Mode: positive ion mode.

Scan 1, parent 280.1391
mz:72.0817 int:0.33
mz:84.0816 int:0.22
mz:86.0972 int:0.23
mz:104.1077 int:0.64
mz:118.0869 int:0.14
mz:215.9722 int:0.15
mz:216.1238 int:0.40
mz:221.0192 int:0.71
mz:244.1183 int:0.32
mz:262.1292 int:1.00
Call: Ion C11H22NO7+, likely [M+H]+ of C11H21NO7; structure open. Likely class: Carboxylic acids and derivatives. RT 34 s.
Peaks:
72.0817: C4H10N+
84.0816: C5H10N+
86.0972: C5H12N+
104.1077: C5H14NO+
118.0869: C5H12NO2+
216.1238: C10H18NO4+ (CH2O2 + H2O lost)
244.1183: C11H18NO5+ (2 H2O lost)
262.1292: C11H20NO6+ (H2O lost)
Ranked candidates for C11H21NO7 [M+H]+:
N-(1-Deoxy-1-fructosyl)valine, CC(C)C(NCC1(O)OC(CO)C(O)C1O)C(=O)O: 6%
N-(1-deoxy-fructopyranos-1-yl)-valine betaine, CC(C)C(NCC1(O)OCC(O)C(O)C1O)C(=O)O: 6%
CC(C)C(NC(C=O)C(O)C(O)C(O)CO)C(=O)O: 5%
CC(C)C(NCC(=O)C(O)C(O)C(O)CO)C(=O)O: 5%
something else: 78%

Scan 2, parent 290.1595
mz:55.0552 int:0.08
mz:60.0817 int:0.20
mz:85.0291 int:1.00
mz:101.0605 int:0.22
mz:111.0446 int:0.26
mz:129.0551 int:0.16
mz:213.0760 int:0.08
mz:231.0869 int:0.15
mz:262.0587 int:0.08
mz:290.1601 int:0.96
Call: [M+H]+ of CAR 6:1;O2, C13H23NO6 (rule-based lipid annotation). RT 46 s.
Peaks:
55.0552: C4H7+
60.0817: C3H10N+
85.0291: C4H5O2+
101.0605: C5H9O2+
111.0446: C6H7O2+
129.0551: C6H9O3+
213.0760: C10H13O5+ (C3H11NO lost)
231.0869: C10H15O6+ (C3H9N lost)
290.1601: C13H24NO6+ (precursor)

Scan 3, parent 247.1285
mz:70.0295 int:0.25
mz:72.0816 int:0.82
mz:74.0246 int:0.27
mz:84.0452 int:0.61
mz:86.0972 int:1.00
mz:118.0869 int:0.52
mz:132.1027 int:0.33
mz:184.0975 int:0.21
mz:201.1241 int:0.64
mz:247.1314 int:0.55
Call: Ion C10H19N2O5+, likely [M+H]+ of C10H18N2O5; structure open. Likely class: Carboxylic acids and derivatives. RT 48 s.
Peaks:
70.0295: C3H4NO+
72.0816: C4H10N+
74.0246: C2H4NO2+
84.0452: C4H6NO+
86.0972: C5H12N+
118.0869: C5H12NO2+
132.1027: C6H14NO2+
184.0975: C9H14NO3+ (CH5NO2 lost)
201.1241: C9H17N2O3+ (CH2O2 lost)
247.1314: C10H19N2O5+ (precursor)
Ranked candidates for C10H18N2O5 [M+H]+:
gamma-glutamylvaline, CC(C)C(NC(=O)CCC(N)C(=O)O)C(=O)O: 25%
H-glu-val-oh, CC(C)C(NC(=O)C(N)CCC(=O)O)C(=O)O: 7%
Asp-Ile, CCC(C)C(NC(=O)C(N)CC(=O)O)C(=O)O: 5%
2-amino-5-[[(1S)-1-carboxybutyl]amino]-5-oxopentanoic acid, CCCC(NC(=O)CCC(N)C(=O)O)C(=O)O: 4%
something else: 59%

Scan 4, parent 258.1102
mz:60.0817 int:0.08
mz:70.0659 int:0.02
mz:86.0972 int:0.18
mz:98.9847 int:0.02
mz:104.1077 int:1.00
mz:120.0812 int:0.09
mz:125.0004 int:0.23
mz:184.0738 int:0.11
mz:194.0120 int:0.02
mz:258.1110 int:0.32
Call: No confident match or formula. RT 37 s.

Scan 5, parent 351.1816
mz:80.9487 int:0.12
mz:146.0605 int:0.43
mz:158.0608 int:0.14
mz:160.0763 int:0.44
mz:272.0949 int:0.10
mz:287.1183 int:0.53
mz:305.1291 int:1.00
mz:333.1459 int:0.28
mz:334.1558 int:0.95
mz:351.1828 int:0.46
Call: Ion C20H23N4O2+, likely [M+H]+ of C20H22N4O2; structure open. Likely class: Indoles and derivatives. RT 33 s.
Peaks:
146.0605: C9H8NO+
158.0608: C10H8NO+
160.0763: C10H10NO+
272.0949: C18H12N2O+•
287.1183: C19H15N2O+ (CH8N2O lost)
305.1291: C19H17N2O2+ (CH6N2 lost)
334.1558: C20H20N3O2+ (NH3 lost)
351.1828: C20H23N4O2+ (precursor)
Ranked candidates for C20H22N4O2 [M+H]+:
NCCc1c[nH]c2ccc(O)c(-c3c(O)ccc4[nH]cc(CCN)c34)c12: 35%
NCCc1cn(-c2c(O)ccc3[nH]cc(CCN)c23)c2ccc(O)cc12: 8%
NCCc1c(-c2c(O)ccc3[nH]cc(CCN)c23)[nH]c2ccc(O)cc12: 6%
something else: 51%

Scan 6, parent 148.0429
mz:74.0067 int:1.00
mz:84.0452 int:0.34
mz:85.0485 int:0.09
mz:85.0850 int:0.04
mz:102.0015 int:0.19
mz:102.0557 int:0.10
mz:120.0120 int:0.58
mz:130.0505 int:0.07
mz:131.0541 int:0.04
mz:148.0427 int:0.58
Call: Composition C5H10NO2S+; not identified further. Likely class: Carboxylic acids and derivatives. RT 33 s.
Peaks:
74.0067: C2H4NS+ (C3H6O2 lost)
84.0452: C4H6NO+ (CH4OS lost)
102.0015: C3H4NOS+ (C2H6O lost)
102.0557: C4H8NO2+ (CH2S lost)
120.0120: C3H6NO2S+ (C2H4 lost)
148.0427: C5H10NO2S+ (precursor)

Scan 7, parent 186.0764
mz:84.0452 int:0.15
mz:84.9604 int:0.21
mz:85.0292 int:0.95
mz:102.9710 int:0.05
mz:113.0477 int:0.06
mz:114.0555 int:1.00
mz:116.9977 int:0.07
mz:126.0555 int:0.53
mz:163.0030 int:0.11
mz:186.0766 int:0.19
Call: Composition C8H12NO4+; not identified further. RT 60 s.
Peaks:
84.0452: C4H6NO+
85.0292: C4H5O2+
114.0555: C5H8NO2+ (C3H4O2 lost)
126.0555: C6H8NO2+ (C2H4O2 lost)
186.0766: C8H12NO4+ (precursor)

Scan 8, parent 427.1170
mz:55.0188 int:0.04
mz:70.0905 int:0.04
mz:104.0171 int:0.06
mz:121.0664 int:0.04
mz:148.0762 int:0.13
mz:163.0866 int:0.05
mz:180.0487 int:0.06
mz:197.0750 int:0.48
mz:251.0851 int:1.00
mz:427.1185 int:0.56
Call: Unassigned. RT 59 s.

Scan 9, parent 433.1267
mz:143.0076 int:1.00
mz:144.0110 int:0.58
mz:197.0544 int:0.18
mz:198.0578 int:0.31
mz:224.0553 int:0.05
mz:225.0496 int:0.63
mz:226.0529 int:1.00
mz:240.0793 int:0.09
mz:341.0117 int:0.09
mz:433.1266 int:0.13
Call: No annotation. RT 66 s.

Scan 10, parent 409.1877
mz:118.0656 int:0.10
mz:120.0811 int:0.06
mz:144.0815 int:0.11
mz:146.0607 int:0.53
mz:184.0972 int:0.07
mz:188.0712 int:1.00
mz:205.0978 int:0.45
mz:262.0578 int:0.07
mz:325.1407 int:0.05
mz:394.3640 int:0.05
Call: Composition C22H25N4O4+; not identified further. Likely class: Indoles and derivatives. RT 40 s.
Peaks:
118.0656: C8H8N+
120.0811: C8H10N+
144.0815: C10H10N+
146.0607: C9H8NO+
184.0972: C9H14NO3+
188.0712: C11H10NO2+
205.0978: C11H13N2O2+
Ranked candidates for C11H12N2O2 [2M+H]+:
Tryptophan, NC(Cc1c[nH]c2ccccc12)C(=O)O: 30%
something else: 70%

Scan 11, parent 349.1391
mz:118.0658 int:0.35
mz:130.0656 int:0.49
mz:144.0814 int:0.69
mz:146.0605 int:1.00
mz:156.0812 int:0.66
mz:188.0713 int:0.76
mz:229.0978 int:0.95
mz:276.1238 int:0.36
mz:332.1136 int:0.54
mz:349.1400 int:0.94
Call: Composition C17H21N2O6+; not identified further. RT 74 s.
Peaks:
118.0658: C8H8N+
130.0656: C9H8N+
144.0814: C10H10N+
146.0605: C9H8NO+
156.0812: C11H10N+
188.0713: C11H10NO2+
229.0978: C13H13N2O2+
276.1238: C15H18NO4+ (C2H3NO2 lost)
332.1136: C17H18NO6+ (NH3 lost)
349.1400: C17H21N2O6+ (precursor)

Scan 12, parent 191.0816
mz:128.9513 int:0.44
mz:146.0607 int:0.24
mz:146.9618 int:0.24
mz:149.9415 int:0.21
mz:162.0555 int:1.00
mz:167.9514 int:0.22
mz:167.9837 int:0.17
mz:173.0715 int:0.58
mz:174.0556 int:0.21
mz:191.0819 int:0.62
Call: Composition C10H11N2O2+; not identified further. RT 36 s.
Peaks:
146.0607: C9H8NO+ (CH3NO lost)
162.0555: C9H8NO2+ (CH3N lost)
173.0715: C10H9N2O+ (H2O lost)
174.0556: C10H8NO2+ (NH3 lost)
191.0819: C10H11N2O2+ (precursor)

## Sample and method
Organism: Mus musculus
Instrument: Q Exactive Plus
Study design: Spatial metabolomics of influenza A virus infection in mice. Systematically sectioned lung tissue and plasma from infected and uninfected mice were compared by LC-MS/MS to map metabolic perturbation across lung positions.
Sample: treatment: uninfected control; health: healthy; extract: methanol-water then dichloromethane-methanol; latitude and longitude as deposited: 35.19 N, 97.44 W; material: plasma; method: C8 reverse phase, positive polarity, ddMS2, Q Exactive Plus
Data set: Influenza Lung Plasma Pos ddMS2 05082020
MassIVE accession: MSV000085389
